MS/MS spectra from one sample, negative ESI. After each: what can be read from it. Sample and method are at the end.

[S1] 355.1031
59.0138 46 C2H3O2-
71.0138 22 C3H3O2-
75.0086 6 C2H3O3-
85.0295 13 C4H5O2-
89.0243 10 C3H5O3-
93.0343 8 C6H5O-
96.9600 7
98.9558 7
101.0244 11 C4H5O3-
113.0246 12 C5H5O3-
121.0292 5 C7H5O2-
132.0215 8
133.0294 5 C8H5O2-
134.0373 80 C8H6O2-•
135.0444 4 C8H7O2-
137.0242 19 C7H5O3-
147.0452 6 C9H7O2-
148.0530 6
149.0605 23 C9H9O2-
160.0163 52
161.0453 5 C6H9O5-
175.0398 64 C10H7O3-
176.0478 29 C10H8O3-•
178.0271 9
191.0708 33 C11H11O3-
193.0502 100 C10H9O4-
193.0869 5 C11H13O3-
194.0537 6
207.0658 7 C11H11O4-
217.0505 10 C12H9O4-
220.0369 5
235.0608 74 C12H11O5-
265.0717 36 C13H13O6-
295.0820 78 C14H15O7-
296.0854 6
355.0996 19
Which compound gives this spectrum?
Ion formula C16H19O9-; adduct and structure open. Estimated probability 1.00. CE 27.5.

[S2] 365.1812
59.0137 100 C2H3O2-
71.0137 7 C3H3O2-
85.0294 5 C4H5O2-
89.0244 8 C3H5O3-
96.9600 16
97.0659 4
101.0244 7 C4H5O3-
113.0247 4 C5H5O3-
119.0352 3
305.1603 4 C14H25O7-
365.1815 23 C16H29O9- (precursor)
Annotation?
Ion formula C16H29O9-; adduct and structure open. Estimated probability 1.00. CE 27.5.

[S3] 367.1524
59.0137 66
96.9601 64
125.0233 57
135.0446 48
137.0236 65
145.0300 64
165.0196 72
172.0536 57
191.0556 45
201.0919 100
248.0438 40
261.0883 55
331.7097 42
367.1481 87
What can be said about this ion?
Unknown. CE 27.5.

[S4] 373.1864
59.0137 100 C2H3O2-
71.0138 5 C3H3O2-
89.0243 4 C3H5O3-
What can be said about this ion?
Ion C18H29O8-, likely [M-H]- of C18H30O8; structure open. Estimated probability 0.96. CE 27.5.

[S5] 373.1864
59.0137 100 C2H3O2-
71.0137 10 C3H3O2-
85.0295 3
89.0244 5 C3H5O3-
101.0243 6 C4H5O3-
113.0244 4 C5H5O3-
161.0453 5 C6H9O5-
331.1747 5
What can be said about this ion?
Ion C18H29O8-, likely [M-H]- of C18H30O8; structure open. Estimated probability 0.96. CE 27.5.

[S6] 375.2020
59.0137 100 C2H3O2-
Best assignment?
Ion formula C18H31O8-; adduct and structure open. Estimated probability 1.00. CE 27.5.

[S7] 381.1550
117.0346 26 C8H5O-
119.0502 10 C8H7O-
145.0295 100 C9H5O2-
146.0328 6
163.0400 9 C9H7O3-
381.1550 46 C19H25O8- (precursor)
What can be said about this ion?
Ion C19H25O8-, likely [M-H]- of C19H26O8; structure open. Estimated probability 0.98. CE 27.5.

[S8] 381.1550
117.0345 25 C8H5O-
119.0501 9 C8H7O-
145.0293 100 C9H5O2-
146.0326 5
163.0399 9 C9H7O3-
301.0350 4
381.1548 40 C19H25O8- (precursor)
Which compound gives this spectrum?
Ion C19H25O8-, likely [M-H]- of C19H26O8; structure open. Estimated probability 0.98. CE 27.5.

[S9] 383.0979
59.0137 28 C2H3O2-
61.9883 10
71.0137 25 C3H3O2-
73.0294 11 C3H5O2-
75.0086 100 C2H3O3-
82.9540 3
89.0244 5 C3H5O3-
93.0344 49 C6H5O-
96.9600 20
101.0244 3
117.0345 8 C8H5O-
117.0557 19 C5H9O3-
119.0501 88 C8H7O-
120.0531 4
121.0657 9 C8H9O-
145.0294 9 C9H5O2-
149.0606 16 C9H9O2-
161.0246 4
163.0399 53 C9H7O3-
164.0431 3
177.0555 27 C10H9O3-
221.0451 49 C11H9O5-
222.0489 3
325.0924 6 C15H17O8-
383.0978 42 C17H19O10- (precursor)
Which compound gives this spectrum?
Ion C17H19O10-, likely [M-H]- of C17H20O10; structure open. Estimated probability 0.95. CE 27.5.

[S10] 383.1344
59.0137 11 C2H3O2-
71.0138 5 C3H3O2-
101.0244 5 C4H5O3-
117.0346 24 C8H5O-
119.0502 5 C8H7O-
145.0294 100 C9H5O2-
146.0327 6
163.0400 8 C9H7O3-
203.1076 4
383.1335 41 C18H23O9- (precursor)
What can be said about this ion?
Ion C18H23O9-, likely [M-H]- of C18H24O9; structure open. Estimated probability 1.00. CE 27.5.
Possible structures for C18H24O9 [M-H]- (probability): 0.13 CC(COC(=O)C=Cc1ccc(O)cc1)OC1OC(CO)C(O)C(O)C1O | 0.04 CC(COC1OC(CO)C(O)C(O)C1O)OC(=O)C=Cc1ccc(O)cc1 (in silico) | 0.83 other

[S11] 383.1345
59.0138 5 C2H3O2-
71.0138 4
101.0244 3
117.0346 24 C8H5O-
119.0501 5 C8H7O-
145.0294 100 C9H5O2-
146.0327 6
163.0400 8 C9H7O3-
383.1341 46 C18H23O9- (precursor)
Annotation?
Ion C18H23O9-, likely [M-H]- of C18H24O9; structure open. Estimated probability 1.00. CE 27.5.
Possible structures for C18H24O9 [M-H]- (probability): 0.13 CC(COC(=O)C=Cc1ccc(O)cc1)OC1OC(CO)C(O)C(O)C1O | 0.04 CC(COC1OC(CO)C(O)C(O)C1O)OC(=O)C=Cc1ccc(O)cc1 (in silico) | 0.83 other

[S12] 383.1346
59.0137 5 C2H3O2-
71.0137 5 C3H3O2-
85.0295 3
93.0345 5 C6H5O-
101.0244 4 C4H5O3-
117.0346 22 C8H5O-
119.0502 5 C8H7O-
137.0243 9 C7H5O3-
145.0294 100 C9H5O2-
146.0328 6
163.0399 7 C9H7O3-
203.1074 6 C13H15O2-
383.1341 63 C18H23O9- (precursor)
Which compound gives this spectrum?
Ion C18H23O9-, likely [M-H]- of C18H24O9; structure open. Estimated probability 0.99. CE 27.5.
Possible structures for C18H24O9 [M-H]- (probability): 0.13 CC(COC(=O)C=Cc1ccc(O)cc1)OC1OC(CO)C(O)C(O)C1O | 0.04 CC(COC1OC(CO)C(O)C(O)C1O)OC(=O)C=Cc1ccc(O)cc1 (in silico) | 0.83 other

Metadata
Source given for the study: Salix chienii
Mass spectrometer: Q Exactive
Title: Reference metabolome of Salix chienii, several tissues, redundant spectra removed
